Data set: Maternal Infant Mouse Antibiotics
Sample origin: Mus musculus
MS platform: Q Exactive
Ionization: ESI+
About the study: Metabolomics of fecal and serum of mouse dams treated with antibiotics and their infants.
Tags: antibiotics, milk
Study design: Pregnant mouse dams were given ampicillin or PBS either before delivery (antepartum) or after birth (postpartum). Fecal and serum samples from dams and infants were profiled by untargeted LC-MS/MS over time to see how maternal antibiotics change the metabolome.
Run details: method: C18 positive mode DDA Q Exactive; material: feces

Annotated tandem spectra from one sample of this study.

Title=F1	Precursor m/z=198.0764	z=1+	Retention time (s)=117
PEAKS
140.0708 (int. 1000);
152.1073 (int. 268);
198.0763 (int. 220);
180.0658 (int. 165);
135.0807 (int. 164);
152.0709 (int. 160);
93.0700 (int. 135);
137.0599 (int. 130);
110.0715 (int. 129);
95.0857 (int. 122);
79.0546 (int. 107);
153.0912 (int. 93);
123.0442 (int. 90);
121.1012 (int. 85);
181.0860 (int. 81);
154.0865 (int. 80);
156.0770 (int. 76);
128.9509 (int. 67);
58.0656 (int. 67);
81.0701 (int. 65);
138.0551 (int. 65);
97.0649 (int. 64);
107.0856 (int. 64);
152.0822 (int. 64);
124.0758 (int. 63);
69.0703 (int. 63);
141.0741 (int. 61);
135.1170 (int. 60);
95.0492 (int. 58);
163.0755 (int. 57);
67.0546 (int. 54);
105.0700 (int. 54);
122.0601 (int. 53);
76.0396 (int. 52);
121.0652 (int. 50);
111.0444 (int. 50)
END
C9H12NO4+; most likely C9H11NO4 as [M+H]+. No structure assigned. Confidence 0.81.
Peak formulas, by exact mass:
  m/z 58.0656 C3H8N+ (loss of C6H4O4)
  m/z 67.0546 C5H7+ (loss of C4H5NO4)
  m/z 69.0703 C5H9+ (loss of C4H3NO4)
  m/z 76.0396 C2H6NO2+ (loss of C7H6O2)
  m/z 79.0546 C6H7+ (loss of C3H5NO4)
  m/z 81.0701 C6H9+ (loss of C3H3NO4)
  m/z 93.0700 C7H9+ (loss of C2H3NO4)
  m/z 95.0492 C6H7O+ (loss of C3H5NO3)
  m/z 95.0857 C7H11+ (loss of C2HNO4)
  m/z 97.0649 C6H9O+ (loss of C3H3NO3)
  m/z 105.0700 C8H9+ (loss of CH3NO4)
  m/z 107.0856 C8H11+ (loss of CHNO4)
  m/z 111.0444 C6H7O2+ (loss of C3H5NO2)
  m/z 121.0652 C8H9O+ (loss of CH3NO3)
  m/z 122.0601 C7H8NO+ (loss of C2H4O3)
  m/z 123.0442 C7H7O2+ (loss of C2H5NO2)
  m/z 124.0758 C7H10NO+ (loss of C2H2O3)
  m/z 137.0599 C8H9O2+ (loss of CH3NO2)
  m/z 138.0551 C7H8NO2+ (loss of C2H4O2)
  m/z 140.0708 C7H10NO2+ (loss of C2H2O2)
  m/z 152.0709 C8H10NO2+ (loss of CH2O2)
  m/z 154.0865 C8H12NO2+ (loss of CO2)
  m/z 180.0658 C9H10NO3+ (loss of H2O)
  m/z 198.0763 precursor

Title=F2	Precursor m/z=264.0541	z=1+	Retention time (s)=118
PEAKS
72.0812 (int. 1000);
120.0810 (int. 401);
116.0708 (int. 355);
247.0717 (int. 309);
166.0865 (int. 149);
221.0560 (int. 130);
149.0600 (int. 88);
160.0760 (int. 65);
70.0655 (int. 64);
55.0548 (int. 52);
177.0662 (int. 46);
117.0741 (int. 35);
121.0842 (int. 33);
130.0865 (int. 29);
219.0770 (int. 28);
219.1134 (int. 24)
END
Ion formula C9H14NO6S+; adduct and structure open. Another ion of the same compound would help confirm this. Confidence 0.94.
Peak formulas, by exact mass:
  m/z 55.0548 C4H7+
  m/z 166.0865 C9H12NO2+ (loss of H2O4S)

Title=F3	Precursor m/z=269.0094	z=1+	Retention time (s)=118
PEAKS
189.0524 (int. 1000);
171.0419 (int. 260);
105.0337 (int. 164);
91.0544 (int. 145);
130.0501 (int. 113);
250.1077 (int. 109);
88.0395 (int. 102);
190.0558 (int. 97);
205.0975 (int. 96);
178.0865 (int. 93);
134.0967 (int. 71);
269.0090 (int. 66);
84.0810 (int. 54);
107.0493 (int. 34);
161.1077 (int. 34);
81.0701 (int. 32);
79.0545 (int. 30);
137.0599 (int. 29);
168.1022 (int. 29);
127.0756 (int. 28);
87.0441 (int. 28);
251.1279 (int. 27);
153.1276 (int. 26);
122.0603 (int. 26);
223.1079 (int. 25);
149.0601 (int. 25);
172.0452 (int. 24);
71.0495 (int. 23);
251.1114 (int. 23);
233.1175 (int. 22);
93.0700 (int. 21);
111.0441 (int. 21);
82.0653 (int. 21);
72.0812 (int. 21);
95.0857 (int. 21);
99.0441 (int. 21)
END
C9H10NaO6S+; most likely C9H10O6S as [M+Na]+. No structure assigned. Confidence 0.91.
Peak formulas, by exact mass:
  m/z 91.0544 C7H7+ (loss of C2H3NaO6S)
  m/z 105.0337 C7H5O+ (loss of C2H5NaO5S)
  m/z 171.0419 C9H8NaO2+ (loss of H2O4S)
  m/z 189.0524 C9H10NaO3+ (loss of SO3)
  m/z 269.0090 precursor

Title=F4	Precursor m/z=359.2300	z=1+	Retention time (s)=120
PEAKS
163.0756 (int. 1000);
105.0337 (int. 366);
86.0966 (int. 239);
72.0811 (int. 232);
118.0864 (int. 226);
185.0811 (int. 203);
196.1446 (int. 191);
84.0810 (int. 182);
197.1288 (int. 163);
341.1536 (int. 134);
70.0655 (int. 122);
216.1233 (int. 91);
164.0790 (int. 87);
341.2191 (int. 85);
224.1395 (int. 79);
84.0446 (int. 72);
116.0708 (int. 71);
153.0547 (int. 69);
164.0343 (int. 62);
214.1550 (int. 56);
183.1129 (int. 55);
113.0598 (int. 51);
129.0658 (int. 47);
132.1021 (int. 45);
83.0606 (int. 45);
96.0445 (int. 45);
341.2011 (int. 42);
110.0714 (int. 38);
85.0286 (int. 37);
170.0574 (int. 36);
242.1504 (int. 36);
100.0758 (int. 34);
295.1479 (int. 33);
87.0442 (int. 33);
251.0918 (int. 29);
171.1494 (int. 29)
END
C16H31N4O5+; most likely C16H30N4O5 as [M+H]+. No structure assigned. Confidence 0.95.
Peak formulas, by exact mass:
  m/z 70.0655 C4H8N+
  m/z 72.0811 C4H10N+
  m/z 83.0606 C4H7N2+
  m/z 84.0446 C4H6NO+
  m/z 84.0810 C5H10N+
  m/z 86.0966 C5H12N+
  m/z 96.0445 C5H6NO+
  m/z 105.0337 C7H5O+
  m/z 113.0598 C6H9O2+
  m/z 116.0708 C5H10NO2+
  m/z 118.0864 C5H12NO2+
  m/z 129.0658 C5H9N2O2+
  m/z 132.1021 C6H14NO2+
  m/z 153.0547 C8H9O3+
  m/z 163.0756 C10H11O2+ (loss of C6H20N4O3)
  m/z 164.0343 C8H6NO3+ (loss of C8H25N3O2)
  m/z 183.1129 C9H15N2O2+ (loss of C7H16N2O3)
  m/z 185.0811 C9H13O4+ (loss of C7H18N4O)
  m/z 196.1446 C10H18N3O+ (loss of C6H13NO4)
  m/z 197.1288 C10H17N2O2+ (loss of C6H14N2O3)
  m/z 214.1550 C10H20N3O2+ (loss of C6H11NO3)
  m/z 216.1233 C10H18NO4+ (loss of C6H13N3O)
  m/z 224.1395 C11H18N3O2+ (loss of C5H13NO3)
  m/z 341.2191 C16H29N4O4+ (loss of H2O)

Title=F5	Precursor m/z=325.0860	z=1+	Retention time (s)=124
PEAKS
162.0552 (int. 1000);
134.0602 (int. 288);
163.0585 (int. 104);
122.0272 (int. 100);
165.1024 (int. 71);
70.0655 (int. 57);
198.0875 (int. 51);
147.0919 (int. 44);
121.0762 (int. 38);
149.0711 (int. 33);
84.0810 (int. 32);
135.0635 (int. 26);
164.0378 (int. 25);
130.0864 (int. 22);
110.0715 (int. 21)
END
C14H17N2O5S+; most likely C14H16N2O5S as [M+H]+. No structure assigned. Confidence 0.90.
Peak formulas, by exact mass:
  m/z 70.0655 C4H8N+
  m/z 122.0272 C3H8NO2S+
  m/z 134.0602 C8H8NO+ (loss of C6H9NO4S)
  m/z 147.0919 C9H11N2+ (loss of C5H6O5S)
  m/z 162.0552 C9H8NO2+ (loss of C5H9NO3S)
  m/z 165.1024 C9H13N2O+ (loss of C5H4O4S)

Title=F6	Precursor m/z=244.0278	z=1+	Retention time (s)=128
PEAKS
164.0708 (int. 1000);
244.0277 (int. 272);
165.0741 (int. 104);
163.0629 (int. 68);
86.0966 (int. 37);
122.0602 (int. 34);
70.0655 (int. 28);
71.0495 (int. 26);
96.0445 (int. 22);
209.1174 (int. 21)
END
C9H10NO5S+; most likely C9H9NO5S as [M+H]+. No structure assigned. Confidence 0.97.
Peak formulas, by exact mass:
  m/z 164.0708 C9H10NO2+ (loss of SO3)
  m/z 244.0277 precursor
Ranked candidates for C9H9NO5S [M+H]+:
  0.16 O=C1CCc2cc(OS(=O)(=O)O)ccc2N1 (in silico)
  0.84 other

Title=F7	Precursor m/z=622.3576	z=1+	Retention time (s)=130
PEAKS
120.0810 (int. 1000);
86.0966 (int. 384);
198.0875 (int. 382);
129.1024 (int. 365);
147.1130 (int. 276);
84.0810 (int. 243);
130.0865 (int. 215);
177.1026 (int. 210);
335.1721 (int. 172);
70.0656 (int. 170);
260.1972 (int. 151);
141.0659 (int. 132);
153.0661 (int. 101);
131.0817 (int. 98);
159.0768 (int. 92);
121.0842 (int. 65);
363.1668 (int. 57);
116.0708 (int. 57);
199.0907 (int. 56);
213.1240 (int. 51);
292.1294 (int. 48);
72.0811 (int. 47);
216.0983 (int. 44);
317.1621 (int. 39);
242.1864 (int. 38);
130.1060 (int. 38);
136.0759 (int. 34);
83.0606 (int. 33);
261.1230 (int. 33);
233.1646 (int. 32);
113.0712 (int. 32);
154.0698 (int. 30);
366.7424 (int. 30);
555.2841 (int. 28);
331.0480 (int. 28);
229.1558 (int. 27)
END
C29H48N7O8+; most likely C29H47N7O8 as [M+H]+. No structure assigned. Class: Polypeptides. Confidence 0.96.
Peak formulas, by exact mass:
  m/z 70.0656 C4H8N+
  m/z 72.0811 C4H10N+
  m/z 84.0810 C5H10N+
  m/z 86.0966 C5H12N+
  m/z 116.0708 C5H10NO2+
  m/z 120.0810 C8H10N+
  m/z 129.1024 C6H13N2O+
  m/z 130.0865 C6H12NO2+
  m/z 131.0817 C5H11N2O2+
  m/z 141.0659 C6H9N2O2+
  m/z 147.1130 C6H15N2O2+
  m/z 153.0661 C7H9N2O2+
  m/z 159.0768 C6H11N2O3+
  m/z 177.1026 C10H13N2O+
  m/z 198.0875 C8H12N3O3+
  m/z 213.1240 C10H17N2O3+
  m/z 216.0983 C8H14N3O4+
  m/z 260.1972 C12H26N3O3+
  m/z 292.1294 C14H18N3O4+
  m/z 335.1721 C16H23N4O4+
  m/z 363.1668 C17H23N4O5+
Ranked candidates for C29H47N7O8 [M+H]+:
  0.11 CC(C)CC(NC(=O)C(Cc1ccccc1)NC(=O)CNC(=O)C(CO)NC(=O)C(C)N)C(=O)NC(CCCCN)C(=O)O (in silico)
  0.89 other

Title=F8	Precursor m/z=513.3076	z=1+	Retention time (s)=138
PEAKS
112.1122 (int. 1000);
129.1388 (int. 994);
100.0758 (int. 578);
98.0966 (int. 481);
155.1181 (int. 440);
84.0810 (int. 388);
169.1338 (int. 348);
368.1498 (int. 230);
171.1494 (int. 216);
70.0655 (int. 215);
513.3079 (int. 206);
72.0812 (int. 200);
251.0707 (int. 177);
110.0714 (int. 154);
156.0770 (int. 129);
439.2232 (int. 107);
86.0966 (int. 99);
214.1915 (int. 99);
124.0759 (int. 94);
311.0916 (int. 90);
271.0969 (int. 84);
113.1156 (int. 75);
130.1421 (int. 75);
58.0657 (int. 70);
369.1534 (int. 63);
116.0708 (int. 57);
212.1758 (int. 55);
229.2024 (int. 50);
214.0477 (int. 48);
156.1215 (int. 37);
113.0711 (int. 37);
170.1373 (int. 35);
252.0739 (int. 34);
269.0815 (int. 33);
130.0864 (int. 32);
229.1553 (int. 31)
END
Ion formula C28H41N4O5+; adduct and structure open. Another ion of the same compound would help confirm this. Confidence 0.94.
Peak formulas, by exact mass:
  m/z 58.0657 C3H8N+
  m/z 70.0655 C4H8N+
  m/z 72.0812 C4H10N+
  m/z 84.0810 C5H10N+
  m/z 86.0966 C5H12N+
  m/z 98.0966 C6H12N+
  m/z 100.0758 C5H10NO+
  m/z 110.0714 C5H8N3+
  m/z 112.1122 C7H14N+
  m/z 116.0708 C5H10NO2+
  m/z 124.0759 C7H10NO+
  m/z 129.1388 C7H17N2+
  m/z 155.1181 C8H15N2O+
  m/z 156.0770 C6H10N3O2+
  m/z 169.1338 C9H17N2O+
  m/z 171.1494 C9H19N2O+
  m/z 212.1758 C11H22N3O+
  m/z 214.1915 C11H24N3O+
  m/z 229.2024 C11H25N4O+
  m/z 251.0707 C16H11O3+
  m/z 271.0969 C16H15O4+
  m/z 311.0916 C18H15O5+
  m/z 368.1498 C21H22NO5+ (loss of C7H19N3)
  m/z 439.2232 C25H31N2O5+ (loss of C3H10N2)
  m/z 513.3079 precursor

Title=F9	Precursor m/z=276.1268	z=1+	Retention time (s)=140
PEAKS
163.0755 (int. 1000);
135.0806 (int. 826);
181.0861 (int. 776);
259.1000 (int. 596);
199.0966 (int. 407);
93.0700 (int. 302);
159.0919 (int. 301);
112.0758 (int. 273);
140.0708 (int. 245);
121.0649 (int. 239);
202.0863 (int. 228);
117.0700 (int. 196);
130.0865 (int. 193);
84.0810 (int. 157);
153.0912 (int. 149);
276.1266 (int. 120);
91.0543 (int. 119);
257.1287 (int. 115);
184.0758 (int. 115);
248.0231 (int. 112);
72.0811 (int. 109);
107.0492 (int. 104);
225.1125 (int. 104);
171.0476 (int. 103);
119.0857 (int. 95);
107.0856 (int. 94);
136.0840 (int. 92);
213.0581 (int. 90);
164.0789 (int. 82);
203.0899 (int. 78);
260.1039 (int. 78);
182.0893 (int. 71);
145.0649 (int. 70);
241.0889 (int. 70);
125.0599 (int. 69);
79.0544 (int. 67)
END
Ion formula C12H22NO4S+; adduct and structure open. Confidence 0.99.
Peak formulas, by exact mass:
  m/z 79.0544 C6H7+ (loss of C6H15NO4S)
  m/z 91.0543 C7H7+ (loss of C5H15NO4S)
  m/z 93.0700 C7H9+ (loss of C5H13NO4S)
  m/z 107.0492 C7H7O+ (loss of C5H15NO3S)
  m/z 107.0856 C8H11+ (loss of C4H11NO4S)
  m/z 117.0700 C9H9+ (loss of C3H13NO4S)
  m/z 119.0857 C9H11+ (loss of C3H11NO4S)
  m/z 121.0649 C8H9O+ (loss of C4H13NO3S)
  m/z 125.0599 C7H9O2+ (loss of C5H13NO2S)
  m/z 135.0806 C9H11O+ (loss of C3H11NO3S)
  m/z 145.0649 C10H9O+ (loss of C2H13NO3S)
  m/z 153.0912 C9H13O2+ (loss of C3H9NO2S)
  m/z 163.0755 C10H11O2+ (loss of C2H11NO2S)
  m/z 171.0476 C8H11O2S+ (loss of C4H11NO2)
  m/z 181.0861 C10H13O3+ (loss of C2H9NOS)
  m/z 199.0966 C10H15O4+ (loss of C2H7NS)
  m/z 213.0581 C10H13O3S+ (loss of C2H9NO)
  m/z 225.1125 C12H17O4+ (loss of H5NS)
  m/z 241.0889 C12H17O3S+ (loss of H2O + NH3)
  m/z 259.1000 C12H19O4S+ (loss of NH3)
  m/z 276.1266 precursor

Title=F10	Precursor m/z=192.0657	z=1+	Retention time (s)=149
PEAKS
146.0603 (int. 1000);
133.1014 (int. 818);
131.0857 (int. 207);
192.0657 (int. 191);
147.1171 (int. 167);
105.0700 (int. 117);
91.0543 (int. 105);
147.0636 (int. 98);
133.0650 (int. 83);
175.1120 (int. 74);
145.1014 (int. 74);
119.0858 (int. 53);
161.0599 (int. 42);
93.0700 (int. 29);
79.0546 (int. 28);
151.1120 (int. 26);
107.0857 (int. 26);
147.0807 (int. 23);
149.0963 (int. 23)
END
C10H10NO3+; most likely C10H9NO3 as [M+H]+. No structure assigned. Confidence 0.97.
Peak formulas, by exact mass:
  m/z 91.0543 C7H7+ (loss of C3H3NO3)
  m/z 105.0700 C8H9+ (loss of C2HNO3)
  m/z 133.0650 C9H9O+ (loss of CHNO2)
  m/z 146.0603 C9H8NO+ (loss of CH2O2)
  m/z 192.0657 precursor
Ranked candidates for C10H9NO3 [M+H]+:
  0.34 5-hydroxyindole-3-acetic acid, O=C(O)Cc1c[nH]c2ccc(O)cc12
  0.12 (2-oxo-2,3-dihydro-1H-indol-3-yl)acetic acid, O=C(O)CC1C(O)=Nc2ccccc21
  0.54 other

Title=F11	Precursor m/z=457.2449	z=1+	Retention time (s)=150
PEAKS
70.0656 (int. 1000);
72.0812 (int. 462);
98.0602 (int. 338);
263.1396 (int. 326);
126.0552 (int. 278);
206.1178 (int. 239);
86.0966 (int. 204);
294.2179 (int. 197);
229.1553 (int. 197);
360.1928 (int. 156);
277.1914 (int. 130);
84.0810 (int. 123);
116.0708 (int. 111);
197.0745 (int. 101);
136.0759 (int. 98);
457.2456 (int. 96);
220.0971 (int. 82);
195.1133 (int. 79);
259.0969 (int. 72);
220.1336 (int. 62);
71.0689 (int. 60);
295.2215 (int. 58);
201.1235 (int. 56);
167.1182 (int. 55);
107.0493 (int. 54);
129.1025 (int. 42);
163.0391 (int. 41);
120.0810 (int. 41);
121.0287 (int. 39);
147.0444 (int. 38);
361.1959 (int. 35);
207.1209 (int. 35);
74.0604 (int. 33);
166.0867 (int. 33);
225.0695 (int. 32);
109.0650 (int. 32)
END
C24H33N4O5+; most likely C24H32N4O5 as [M+H]+. No structure assigned. Confidence 0.95.
Peak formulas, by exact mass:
  m/z 70.0656 C4H8N+
  m/z 72.0812 C4H10N+
  m/z 84.0810 C5H10N+
  m/z 86.0966 C5H12N+
  m/z 98.0602 C5H8NO+
  m/z 107.0493 C7H7O+
  m/z 116.0708 C5H10NO2+
  m/z 120.0810 C8H10N+
  m/z 126.0552 C6H8NO2+
  m/z 129.1025 C6H13N2O+
  m/z 136.0759 C8H10NO+
  m/z 163.0391 C9H7O3+
  m/z 167.1182 C9H15N2O+
  m/z 195.1133 C10H15N2O2+
  m/z 201.1235 C9H17N2O3+
  m/z 206.1178 C12H16NO2+
  m/z 220.0971 C12H14NO3+
  m/z 220.1336 C13H18NO2+
  m/z 229.1553 C11H21N2O3+
  m/z 259.0969 C15H15O4+ (loss of C9H18N4O)
  m/z 263.1396 C14H19N2O3+ (loss of C10H14N2O2)
  m/z 277.1914 C16H25N2O2+ (loss of C8H8N2O3)
  m/z 294.2179 C16H28N3O2+ (loss of C8H5NO3)
  m/z 360.1928 C19H26N3O4+ (loss of C5H7NO)
  m/z 457.2456 precursor
Ranked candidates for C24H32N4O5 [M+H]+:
  0.22 O=C(O)C(Cc1ccccc1)NC(=O)C1CCCN1C(=O)C1CCCN1C(=O)C1CCCN1 (in silico)
  0.78 other

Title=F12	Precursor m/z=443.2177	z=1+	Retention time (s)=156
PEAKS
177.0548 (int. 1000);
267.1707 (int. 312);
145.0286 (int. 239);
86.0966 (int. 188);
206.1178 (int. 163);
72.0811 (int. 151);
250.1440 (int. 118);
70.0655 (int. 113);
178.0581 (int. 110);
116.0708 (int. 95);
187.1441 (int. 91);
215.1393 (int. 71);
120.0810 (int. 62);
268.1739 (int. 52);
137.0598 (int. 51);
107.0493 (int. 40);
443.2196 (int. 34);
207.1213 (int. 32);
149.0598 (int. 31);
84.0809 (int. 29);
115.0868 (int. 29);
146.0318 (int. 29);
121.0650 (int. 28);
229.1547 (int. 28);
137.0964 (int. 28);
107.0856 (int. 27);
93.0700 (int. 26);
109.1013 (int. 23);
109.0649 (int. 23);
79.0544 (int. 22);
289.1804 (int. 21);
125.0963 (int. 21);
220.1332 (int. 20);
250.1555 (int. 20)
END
Ion formula C24H31N2O6+; adduct and structure open. Class: Cinnamic acids and derivatives. Confidence 0.98.
Peak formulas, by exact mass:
  m/z 70.0655 C4H8N+
  m/z 72.0811 C4H10N+
  m/z 86.0966 C5H12N+
  m/z 116.0708 C5H10NO2+
  m/z 120.0810 C8H10N+
  m/z 137.0598 C8H9O2+
  m/z 145.0286 C9H5O2+
  m/z 177.0548 C10H9O3+
  m/z 187.1441 C9H19N2O2+
  m/z 206.1178 C12H16NO2+
  m/z 215.1393 C10H19N2O3+
  m/z 250.1440 C14H20NO3+ (loss of C10H11NO3)
  m/z 267.1707 C14H23N2O3+ (loss of C10H8O3)
  m/z 443.2196 precursor
